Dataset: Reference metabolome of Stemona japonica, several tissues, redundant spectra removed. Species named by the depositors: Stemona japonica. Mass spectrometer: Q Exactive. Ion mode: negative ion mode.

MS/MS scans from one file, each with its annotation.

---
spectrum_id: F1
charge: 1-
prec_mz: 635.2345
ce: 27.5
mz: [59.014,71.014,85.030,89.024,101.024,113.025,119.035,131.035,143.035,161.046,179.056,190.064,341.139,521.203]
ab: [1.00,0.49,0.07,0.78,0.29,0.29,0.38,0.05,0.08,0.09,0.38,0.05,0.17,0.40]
Ion formula C31H39O14-; adduct and structure open. (p = 0.91)

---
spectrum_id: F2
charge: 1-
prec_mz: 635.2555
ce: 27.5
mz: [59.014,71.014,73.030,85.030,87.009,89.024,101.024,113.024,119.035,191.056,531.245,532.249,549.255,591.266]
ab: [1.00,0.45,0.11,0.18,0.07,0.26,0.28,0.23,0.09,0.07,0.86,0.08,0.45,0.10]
Ion formula C28H43O16-; adduct and structure open. (p = 0.98)

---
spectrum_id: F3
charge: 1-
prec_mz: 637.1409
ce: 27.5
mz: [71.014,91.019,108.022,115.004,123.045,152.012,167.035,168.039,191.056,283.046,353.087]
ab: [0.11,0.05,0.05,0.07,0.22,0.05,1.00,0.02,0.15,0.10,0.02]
Likely formula C28H30O17 ([M-H]-, ion C28H29O17-). (p = 0.75)

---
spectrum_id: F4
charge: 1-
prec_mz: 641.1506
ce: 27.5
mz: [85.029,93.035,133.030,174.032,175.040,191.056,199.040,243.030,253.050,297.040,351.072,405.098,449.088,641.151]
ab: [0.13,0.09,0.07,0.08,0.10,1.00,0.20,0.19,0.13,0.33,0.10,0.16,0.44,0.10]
Ion formula C31H29O15-; adduct and structure open. (p = 0.99)

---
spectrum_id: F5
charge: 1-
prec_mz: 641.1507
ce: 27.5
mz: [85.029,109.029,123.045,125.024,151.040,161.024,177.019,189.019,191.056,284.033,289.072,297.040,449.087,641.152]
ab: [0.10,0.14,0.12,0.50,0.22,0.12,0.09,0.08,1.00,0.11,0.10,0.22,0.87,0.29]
Fragments: 449.087 C24H17O9-, 297.040 C16H9O6-, 191.056 C7H11O6-, 151.040 C8H7O3-, 125.024 C6H5O3-, 109.029 C6H5O2-. Ion formula C31H29O15-; adduct and structure open. (p = 1.00)

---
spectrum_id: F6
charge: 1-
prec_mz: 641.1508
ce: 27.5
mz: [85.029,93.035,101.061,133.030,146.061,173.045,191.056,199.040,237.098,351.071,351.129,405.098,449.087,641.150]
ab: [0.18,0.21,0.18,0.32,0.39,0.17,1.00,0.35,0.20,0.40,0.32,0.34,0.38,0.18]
Likely formula C31H30O15 ([M-H]-, ion C31H29O15-). (p = 0.93)

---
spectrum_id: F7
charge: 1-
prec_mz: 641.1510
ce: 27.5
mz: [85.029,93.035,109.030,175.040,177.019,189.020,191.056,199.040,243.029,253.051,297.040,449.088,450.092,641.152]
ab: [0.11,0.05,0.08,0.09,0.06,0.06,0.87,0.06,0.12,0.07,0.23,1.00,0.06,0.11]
Ion formula C31H29O15-; adduct and structure open. (p = 1.00)

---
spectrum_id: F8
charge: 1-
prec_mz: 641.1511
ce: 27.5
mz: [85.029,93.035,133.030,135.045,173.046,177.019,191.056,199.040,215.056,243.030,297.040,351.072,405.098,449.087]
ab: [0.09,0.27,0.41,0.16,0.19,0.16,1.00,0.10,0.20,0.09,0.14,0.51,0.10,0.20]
Fragment formulas: 449.087 C24H17O9-, 351.072 C16H15O9-, 215.056 C9H11O6-, 191.056 C7H11O6-, 133.030 C8H5O2-, 93.035 C6H5O-. Likely formula C31H30O15 ([M-H]-, ion C31H29O15-). (p = 0.95)

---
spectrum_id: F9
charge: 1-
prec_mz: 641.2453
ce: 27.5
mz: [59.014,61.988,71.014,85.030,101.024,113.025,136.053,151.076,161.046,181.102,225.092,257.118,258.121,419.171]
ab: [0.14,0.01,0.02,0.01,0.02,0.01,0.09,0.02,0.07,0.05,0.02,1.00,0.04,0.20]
Likely formula C28H38O13 ([M+CH3COO]-, ion C30H41O15-). Likely class: Stilbenes. (p = 0.91)

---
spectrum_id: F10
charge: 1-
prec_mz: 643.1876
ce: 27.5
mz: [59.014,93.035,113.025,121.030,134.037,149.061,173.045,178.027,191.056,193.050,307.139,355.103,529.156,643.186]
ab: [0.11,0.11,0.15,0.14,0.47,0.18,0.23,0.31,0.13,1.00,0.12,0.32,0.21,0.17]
Main product ions: 355.103 C16H19O9-, 193.050 C10H9O4-, 173.045 C7H9O5-. Likely formula C28H36O17 ([M-H]-, ion C28H35O17-). (p = 0.83)

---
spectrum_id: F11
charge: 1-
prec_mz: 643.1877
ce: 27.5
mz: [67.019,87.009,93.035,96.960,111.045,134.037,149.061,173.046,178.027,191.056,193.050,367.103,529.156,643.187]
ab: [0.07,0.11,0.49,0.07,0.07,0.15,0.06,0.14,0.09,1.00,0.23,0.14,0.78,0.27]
Likely formula C28H36O17 ([M-H]-, ion C28H35O17-). (p = 0.96)

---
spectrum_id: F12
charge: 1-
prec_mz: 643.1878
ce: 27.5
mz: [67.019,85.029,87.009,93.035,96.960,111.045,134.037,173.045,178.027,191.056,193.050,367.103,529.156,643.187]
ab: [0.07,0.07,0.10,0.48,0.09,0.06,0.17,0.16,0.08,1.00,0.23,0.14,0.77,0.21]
Likely formula C28H36O17 ([M-H]-, ion C28H35O17-). (p = 0.96)
